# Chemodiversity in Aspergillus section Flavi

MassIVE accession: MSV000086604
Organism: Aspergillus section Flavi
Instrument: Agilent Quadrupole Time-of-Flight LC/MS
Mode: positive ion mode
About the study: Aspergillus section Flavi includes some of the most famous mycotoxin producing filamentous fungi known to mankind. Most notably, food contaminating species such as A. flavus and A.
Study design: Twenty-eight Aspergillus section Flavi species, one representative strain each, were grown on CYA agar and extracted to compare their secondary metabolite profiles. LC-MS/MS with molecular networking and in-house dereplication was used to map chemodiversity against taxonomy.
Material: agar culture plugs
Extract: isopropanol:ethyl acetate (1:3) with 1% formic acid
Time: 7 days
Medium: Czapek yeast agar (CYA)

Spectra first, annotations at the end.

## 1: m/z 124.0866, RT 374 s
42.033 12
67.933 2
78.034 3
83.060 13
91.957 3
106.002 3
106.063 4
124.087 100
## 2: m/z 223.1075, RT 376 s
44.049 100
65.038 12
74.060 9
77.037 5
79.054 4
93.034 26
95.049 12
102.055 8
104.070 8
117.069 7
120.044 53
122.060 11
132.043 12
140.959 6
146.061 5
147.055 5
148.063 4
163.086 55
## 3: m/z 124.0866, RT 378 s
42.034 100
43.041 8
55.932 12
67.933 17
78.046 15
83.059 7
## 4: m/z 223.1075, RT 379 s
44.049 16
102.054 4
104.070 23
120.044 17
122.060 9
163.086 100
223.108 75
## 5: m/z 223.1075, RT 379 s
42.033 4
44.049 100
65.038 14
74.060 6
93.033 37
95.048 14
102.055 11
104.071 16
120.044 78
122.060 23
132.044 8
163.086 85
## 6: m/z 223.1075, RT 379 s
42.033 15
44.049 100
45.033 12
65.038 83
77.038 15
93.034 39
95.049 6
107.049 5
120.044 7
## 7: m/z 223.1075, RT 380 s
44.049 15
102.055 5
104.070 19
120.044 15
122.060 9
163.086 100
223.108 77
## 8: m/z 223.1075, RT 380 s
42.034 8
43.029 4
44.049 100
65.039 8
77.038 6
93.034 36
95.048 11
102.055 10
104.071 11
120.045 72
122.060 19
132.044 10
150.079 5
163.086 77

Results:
1 (124.0866): Assigned ions: 83.060 C4H7N2+, 78.034 C5H4N+, 42.033 C2H4N+. Ion formula C6H10N3+; adduct and structure open. Likely class: Organonitrogen compounds. Estimated probability 1.00.
2 (223.1075): C11H15N2O3+; most likely C11H14N2O3 as [M+H]+. No structure assigned. Likely class: Carboxylic acids and derivatives.
3 (124.0866): C6H10N3+; most likely C6H9N3 as [M+H]+. No structure assigned. Estimated probability 0.91.
Ranked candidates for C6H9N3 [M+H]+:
  2,4,6-trimethyl-1,3,5-triazine, Cc1nc(C)nc(C)n1 14%
  Cyanomethine, Cc1cc(N)nc(C)n1 9%
  2,5-dimethylpyrimidin-4-amine, Cc1ncc(C)c(N)n1 3%
  other 74%
4 (223.1075): Main product ions: 163.086 C9H11N2O+, 122.060 C7H8NO+, 120.044 C7H6NO+, 104.070 C4H10NO2+, 102.054 C4H8NO2+, 44.049 C2H6N+. C11H15N2O3+; most likely C11H14N2O3 as [M+H]+. No structure assigned. Likely class: Carboxylic acids and derivatives. Estimated probability 0.90.
5 (223.1075): C11H15N2O3+; most likely C11H14N2O3 as [M+H]+. No structure assigned. Likely class: Carboxylic acids and derivatives.
6 (223.1075): Best ion formula, uncertain: C11H15N2O3+. Estimated probability 0.79.
7 (223.1075): C11H15N2O3+; most likely C11H14N2O3 as [M+H]+. No structure assigned. Likely class: Carboxylic acids and derivatives. Estimated probability 0.91.
8 (223.1075): C11H15N2O3+; most likely C11H14N2O3 as [M+H]+. No structure assigned. Likely class: Carboxylic acids and derivatives.
